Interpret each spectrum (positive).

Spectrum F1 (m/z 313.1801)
> 60 %: 191.1065 [C12H15O2+]
25–60 %: 135.0803 [C9H11O+]; 163.1116 [C11H15O+]
5–25 %: 107.0489 [C7H7O+]; 163.0751 [C10H11O2+]
≤ 5 %: 149.0596; 313.1789 [precursor]
Best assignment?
Composition C20H25O3+; not identified further. Eluted at 13.4 min.

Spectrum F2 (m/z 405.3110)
> 60 %: 170.1414
25–60 %: 405.3107 [precursor]
5–25 %: 169.1335 [C9H17N2O+]
≤ 5 %: 155.1179 [C8H15N2O+]
Identity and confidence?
Formula C24H40N2O3 ([M+H]+), rings plus double bonds: 6. No structure assigned. Eluted at 13.5 min.

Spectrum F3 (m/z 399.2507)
> 60 %: 199.0730 [C6H16O5P+]
25–60 %: 343.1304
5–25 %: 98.9839 [H4O4P+]; 101.0958 [C6H13O+]; 143.0103 [C2H8O5P+]; 299.1613 [C12H28O6P+]
≤ 5 %: 125.0002 [C2H6O4P+]; 142.9390; 243.1003; 287.0688
Annotation?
C18H39O7P, [M+H]+: Tri(butoxyethyl)phosphate or an isomer (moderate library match). CCCCOCCOP(=O)(OCCOCCCC)OCCOCCCC. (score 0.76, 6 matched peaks). Eluted at 11.5 min.

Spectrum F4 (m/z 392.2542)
> 60 %: 308.1964 [C16H26N3O3+ (C5H8O lost)]
25–60 %: 374.2433 [C21H32N3O3+ (H2O lost)]
5–25 %: 207.1128 [C11H15N2O2+]; 392.2539 [precursor]
≤ 5 %: 224.1395 [C11H18N3O2+]; 290.1856
Best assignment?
Likely formula C21H33N3O4 ([M+H]+, ion C21H34N3O4+). Eluted at 10.6 min.
Candidates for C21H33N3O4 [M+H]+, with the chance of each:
  CC(C)(C)C(=O)Nc1cc(NC(=O)C(C)(C)C)c(O)c(NC(=O)C(C)(C)C)c1 (in silico) (4%)
  CC(C)CC(=O)Nc1cc(NC(=O)CC(C)C)c(O)c(NC(=O)CC(C)C)c1 (in silico) (4%)
  CCCCC(=O)Nc1cc(NC(=O)CCCC)c(O)c(NC(=O)CCCC)c1 (in silico) (3%)
  other (89%)

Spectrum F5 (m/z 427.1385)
> 60 %: 341.0650 [C18H13O7+ (C5H10O lost)]
25–60 %: 149.0233 [C8H5O3+]; 193.0494 [C10H9O4+]; 217.0858 [C13H13O3+]; 359.0759 [C18H15O8+ (C5H8 lost)]; 427.1385 [precursor]
5–25 %: 199.0753 [C13H11O2+]; 261.1117 [C15H17O4+]
Best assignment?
Best ion formula, uncertain: C23H23O8+. Eluted at 10.8 min.

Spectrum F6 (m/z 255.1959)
> 60 %: 109.1009 [C8H13+]; 195.1376 [C12H19O2+ (C3H8O lost)]; 237.1839 [C15H25O2+ (H2O lost)]
25–60 %: 95.0856 [C7H11+]; 105.0695 [C8H9+]; 107.0859 [C8H11+]; 113.0955 [C7H13O+]; 121.1007 [C9H13+]; 123.1165 [C9H15+]; 125.0587 [C7H9O2+]; 135.1164 [C10H15+]; 137.1314 [C10H17+]; 177.1641 [C13H21+ (C2H6O3 lost)]; 199.1096; 201.1643 [C15H21+ (3 H2O lost)]; 209.1904 [C14H25O+ (CH2O2 lost)]; 219.1737 [C15H23O+ (2 H2O lost)]; 219.2108; 223.0340
Which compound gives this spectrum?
Composition C15H27O3+; not identified further. Eluted at 11.4 min.

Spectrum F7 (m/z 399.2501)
> 60 %: 199.0728 [C6H16O5P+]
5–25 %: 98.9839 [H4O4P+]; 101.0958 [C6H13O+ (piece *CCOCCCC)]; 124.9997 [C2H6O4P+]; 143.0103 [C2H8O5P+]; 299.1613 [C12H28O6P+ (piece *OP(=O)(OCCOCCCC)OCCOCCCC)]
≤ 5 %: 243.0991 [C8H20O6P+]; 399.2455
What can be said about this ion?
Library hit: Tri(butoxyethyl)phosphate; C18H39O7P; [M+H]+; CCCCOCCOP(=O)(OCCOCCCC)OCCOCCCC. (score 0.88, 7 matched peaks). Eluted at 13.6 min.

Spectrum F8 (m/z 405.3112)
> 60 %: 170.1413; 405.3106 [precursor]
25–60 %: 169.1335 [C9H17N2O+]; 219.1378 [C14H19O2+]
5–25 %: 151.1231 [C9H15N2+]; 155.1178 [C8H15N2O+]
≤ 5 %: 153.1386; 187.1444; 292.1917 [C17H26NO3+]
Which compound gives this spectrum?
Formula only (level 4): C24H40N2O3, [M+H]+. Eluted at 12.5 min.

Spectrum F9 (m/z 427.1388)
> 60 %: 193.0494 [C10H9O4+]; 341.0648 [C18H13O7+ (C5H10O lost)]; 359.0757 [C18H15O8+ (C5H8 lost)]; 427.1389 [precursor]
5–25 %: 111.0434 [C6H7O2+]; 129.0544 [C6H9O3+]; 149.0229 [C8H5O3+]; 217.0852 [C13H13O3+]
≤ 5 %: 101.0593 [C5H9O2+]; 108.0385; 123.0434; 134.1391; 145.0779; 277.1130; 380.6996; 387.1817
Identity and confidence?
Likely formula C23H22O8 ([M+H]+, ion C23H23O8+). Eluted at 9.8 min.

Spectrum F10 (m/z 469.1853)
> 60 %: 401.1227 [C21H21O8+ (C5H8 lost)]; 469.1850 [precursor]
25–60 %: 149.0232 [C8H5O3+]; 217.0857 [C13H13O3+]; 235.0962 [C13H15O4+]; 383.1121 [C21H19O7+ (C5H10O lost)]
5–25 %: 184.0732; 297.0391 [C16H9O6+]; 303.1586 [C18H23O4+]
≤ 5 %: 167.0336; 199.0751 [C13H11O2+]
What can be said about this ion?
Best ion formula, uncertain: C26H29O8+. Eluted at 13.1 min.

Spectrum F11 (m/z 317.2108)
> 60 %: 149.0597 [C9H9O2+]
25–60 %: 289.2159 [C19H29O2+ (CO lost)]; 317.2101 [precursor]
5–25 %: 135.0805 [C9H11O+]; 153.1273 [C10H17O+]; 187.1117 [C13H15O+]; 191.1067 [C12H15O2+]; 259.1691 [C17H23O2+ (C3H6O lost)]; 299.1992 [C20H27O2+ (H2O lost)]
≤ 5 %: 111.1164; 121.0282; 175.1118; 201.1268; 215.1442; 271.2054
Which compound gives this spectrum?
Composition C20H29O3+; not identified further. Eluted at 11.5 min.

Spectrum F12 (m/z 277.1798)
> 60 %: 277.1788 [precursor]
25–60 %: 155.1067 [C9H15O2+]
5–25 %: 95.0853 [C7H11+]; 137.0963 [C9H13O+]; 149.0597 [C9H9O2+]; 221.1177 [C13H17O3+ (C4H8 lost)]; 259.1695 [C17H23O2+ (H2O lost)]
≤ 5 %: 109.1010 [C8H13+]; 113.0592 [C6H9O2+]; 129.8899; 133.1519; 149.0980; 149.1312; 221.1580; 253.9147; 259.2066
Which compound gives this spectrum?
Composition C17H25O3+; not identified further. Eluted at 11.3 min.

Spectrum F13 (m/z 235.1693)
> 60 %: 235.1692 [precursor]
25–60 %: 165.0910 [C10H13O2+ (C5H10 lost)]
5–25 %: 97.1009 [C7H13+]; 123.0439 [C7H7O2+]; 137.0597 [C8H9O2+ (C7H14 lost)]; 151.0753 [C9H11O2+ (C6H12 lost)]; 161.0961 [C11H13O+ (C4H10O lost)]; 179.1066 [C11H15O2+ (C4H8 lost)]; 193.1223 [C12H17O2+ (C3H6 lost)]; 207.1743 [C14H23O+ (CO lost)]; 217.1587 [C15H21O+ (H2O lost)]
≤ 5 %: 111.1166 [C8H15+]; 133.1010 [C10H13+]; 137.0960 [C9H13O+ (C6H10O lost)]; 139.0754 [C8H11O2+ (C7H12 lost)]; 147.0804 [C10H11O+ (C5H12O lost)]; 151.1119 [C10H15O+ (C5H8O lost)]; 175.1117 [C12H15O+ (C3H8O lost)]; 175.1477 [C13H19+ (C2H4O2 lost)]; 179.1430 [C12H19O+ (C3H4O lost)]; 189.1637 [C14H21+ (CH2O2 lost)]; 193.1584 [C13H21O+ (C2H2O lost)]
What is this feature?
Likely formula C15H22O2 ([M+H]+, ion C15H23O2+). Eluted at 12.1 min.

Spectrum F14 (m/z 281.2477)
> 60 %: 281.2460 [precursor]
25–60 %: 263.2370 [C18H31O+ (H2O lost)]
5–25 %: 95.0852 [C7H11+]; 97.1010 [C7H13+]; 109.1012 [C8H13+]; 113.0595 [C6H9O2+]; 123.1171 [C9H15+]; 137.1330 [C10H17+]; 153.1272 [C10H17O+]; 161.1320; 223.2046 [C15H27O+ (C3H6O lost)]; 245.2249; 255.8519; 264.9666
Annotation?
Composition C18H33O2+; not identified further. Eluted at 12.9 min.

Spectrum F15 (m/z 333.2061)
> 60 %: 149.0596 [C9H9O2+]
5–25 %: 121.0284 [C7H5O2+]; 135.0802 [C9H11O+]; 163.1116 [C11H15O+]; 183.1378 [C11H19O2+]; 189.0907 [C12H13O2+]
≤ 5 %: 109.1010; 119.0854; 123.1163; 135.1163; 165.1273; 203.1062; 203.1417; 231.1009; 287.2005 [C19H27O2+ (CH2O2 lost)]; 315.1937
Which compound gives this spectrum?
Composition C20H29O4+; not identified further. Eluted at 13.8 min.

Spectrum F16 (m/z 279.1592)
> 60 %: 149.0231 [C8H5O3+]
25–60 %: 261.2205
5–25 %: 95.0849 [C7H11+]; 97.0646 [C6H9O+]; 107.0856 [C8H11+]; 109.1009 [C8H13+]; 121.1017 [C9H13+]; 123.0806 [C8H11O+]; 123.1168 [C9H15+]; 132.9947; 135.1175 [C10H15+]; 137.0960 [C9H13O+]; 139.1317; 149.1325 [C11H17+]; 267.9314
Annotation?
Likely formula C16H22O4 ([M+H]+, ion C16H23O4+). Eluted at 12.6 min.
Candidates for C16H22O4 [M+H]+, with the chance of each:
  Dibutyl phthalate, CCCCOC(=O)c1ccccc1C(=O)OCCCC (30%)
  Diisobutyl phthalate, CC(C)COC(=O)c1ccccc1C(=O)OCC(C)C (5%)
  other (65%)

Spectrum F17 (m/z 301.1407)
> 60 %: 301.1408 [precursor]
5–25 %: 149.0599 [C9H9O2+]; 187.1118 [C13H15O+]; 217.1214 [C14H17O2+ (C2H5NaO2 lost)]; 240.2321; 245.0780 [C12H14NaO4+ (C4H8 lost)]; 283.2032
≤ 5 %: 104.0704; 109.0934; 123.1175 [C9H15+]; 135.1138; 137.1328 [C10H17+]; 152.9156; 158.0385; 206.9479; 208.7999; 213.1252 [C13H18NaO+ (C3H4O3 lost)]; 219.1396; 245.1179 [C15H17O3+ (CH5NaO lost)]; 271.0679; 287.9801; 290.0724
Best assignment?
Composition C16H22NaO4+; not identified further. Eluted at 13.2 min.
Candidates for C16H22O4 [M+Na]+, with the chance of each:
  Dibutyl phthalate, CCCCOC(=O)c1ccccc1C(=O)OCCCC (29%)
  Diisobutyl phthalate, CC(C)COC(=O)c1ccccc1C(=O)OCC(C)C (6%)
  other (65%)

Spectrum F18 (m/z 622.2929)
> 60 %: 135.0803 [C9H11O+]
25–60 %: 227.0834 [C12H16ClO2+]
5–25 %: 102.0337; 107.0488 [C7H7O+]; 116.9374; 152.8268; 181.9870; 190.9216; 205.1869; 208.7736; 242.7518; 296.7070; 325.1271; 433.3562; 537.0490
Annotation?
Likely formula C36H41ClO6 ([M+NH4]+, ion C36H45ClNO6+). Class: Benzene and substituted derivatives. Eluted at 14.0 min.
Candidates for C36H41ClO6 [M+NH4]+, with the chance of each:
  CC(C)(c1ccc(O)cc1)c1ccc(OCC(O)COc2ccc(C(C)(C)c3ccc(OCC(O)CCl)cc3)cc2)cc1 (in silico) (23%)
  other (77%)

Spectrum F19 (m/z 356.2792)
> 60 %: 227.1276 [C12H19O4+]
25–60 %: 121.0646 [C8H9O+]; 165.0909 [C10H13O2+]
5–25 %: 133.0858; 139.0753 [C8H11O2+]; 209.1169
≤ 5 %: 147.0802; 183.1012; 231.0783; 232.0819
Annotation?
Composition C20H38NO4+; not identified further. Eluted at 14.3 min.

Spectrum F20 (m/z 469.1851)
> 60 %: 149.0232 [C8H5O3+]; 383.1122 [C21H19O7+ (C5H10O lost)]; 469.1850 [precursor]
25–60 %: 217.0857 [C13H13O3+]; 235.0962 [C13H15O4+]
5–25 %: 199.0754 [C13H11O2+]; 297.0392 [C16H9O6+]; 303.1587 [C18H23O4+]
≤ 5 %: 167.0337; 253.1066
Annotation?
Best ion formula, uncertain: C26H29O8+. Eluted at 11.8 min.

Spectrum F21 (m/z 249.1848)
> 60 %: 161.0960 [C11H13O+ (C5H12O lost)]; 249.1846 [precursor]
5–25 %: 118.0774 [C9H10+•]; 135.0804 [C9H11O+]; 165.0909 [C10H13O2+ (C6H12 lost)]; 175.1116 [C12H15O+ (C4H10O lost)]; 176.1195 [C12H16O+•]; 193.1223 [C12H17O2+ (C4H8 lost)]; 231.1743 [C16H23O+ (H2O lost)]
≤ 5 %: 132.1381; 133.1013; 149.0959 [C10H13O+]; 151.0750 [C9H11O2+ (C7H14 lost)]; 160.1246; 179.1070 [C11H15O2+ (C5H10 lost)]; 207.1253; 231.2121
What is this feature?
Composition C16H25O2+; not identified further. Eluted at 13.0 min.

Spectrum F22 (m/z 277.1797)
> 60 %: 221.1172 [C13H17O3+ (C4H8 lost)]; 277.1794 [precursor]
5–25 %: 165.0545 [C9H9O3+]
≤ 5 %: 109.1009 [C8H13+]; 155.1067 [C9H15O2+]; 193.1222 [C12H17O2+ (C5H8O lost)]
What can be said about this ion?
Composition C17H25O3+; not identified further. Eluted at 10.0 min.

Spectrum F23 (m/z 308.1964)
> 60 %: 207.1125 [C11H15N2O2+]; 224.1391 [C11H18N3O2+ (C5H8O lost)]; 308.1967 [precursor]
5–25 %: 102.0909 [C5H12NO+]; 290.1869 [C16H24N3O2+ (H2O lost)]
≤ 5 %: 123.0553; 225.1240; 234.1237; 281.1163; 291.1683
What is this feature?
Likely formula C16H25N3O3 ([M+H]+, ion C16H26N3O3+). Eluted at 9.9 min.

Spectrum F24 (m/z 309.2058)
> 60 %: 221.1172 [C13H17O3+ (C5H12O lost)]; 253.1433 [C14H21O4+ (C4H8 lost)]
25–60 %: 115.0387 [C5H7O3+]; 309.2051 [precursor]
5–25 %: 165.0549 [C9H9O3+]; 193.1222 [C12H17O2+]; 197.0812 [C10H13O4+]; 277.1800 [C17H25O3+ (CH4O lost)]
≤ 5 %: 109.1009; 121.1009; 123.0800; 133.1008; 145.1009; 149.0596 [C9H9O2+]; 163.1487; 175.1117; 179.1064; 203.1064; 208.1158; 231.1160; 291.1914; 291.2293
What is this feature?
Composition C18H29O4+; not identified further. Eluted at 11.0 min.

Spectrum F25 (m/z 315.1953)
> 60 %: 315.1949 [precursor]
25–60 %: 187.1117 [C13H15O+]
5–25 %: 269.1899 [C19H25O+ (CH2O2 lost)]
≤ 5 %: 199.1113 [C14H15O+]; 213.1269 [C15H17O+]; 227.1424 [C16H19O+ (C4H8O2 lost)]; 273.1475 [C17H21O3+ (C3H6 lost)]; 297.1264
Identity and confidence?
[M+H]+, C20H26O3, CC(C)c1ccc2c(c1)C(=O)CC1C(C)(C(=O)O)CCCC21C, 1,4a-dimethyl-9-oxo-7-propan-2-yl-3,4,10,10a-tetrahydro-2H-phenanthrene-1-carboxylic acid [level 2]. Eluted at 9.7 min.

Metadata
Source: Homo sapiens
Acquired on: LTQ Orbitrap Velos
Run details: treatment: mock infection (no virus); time: 24 h; material: primary lung fibroblasts; method: lipidomics LC-MS/MS, positive mode, HSS T3, LTQ Orbitrap Velos
Dataset: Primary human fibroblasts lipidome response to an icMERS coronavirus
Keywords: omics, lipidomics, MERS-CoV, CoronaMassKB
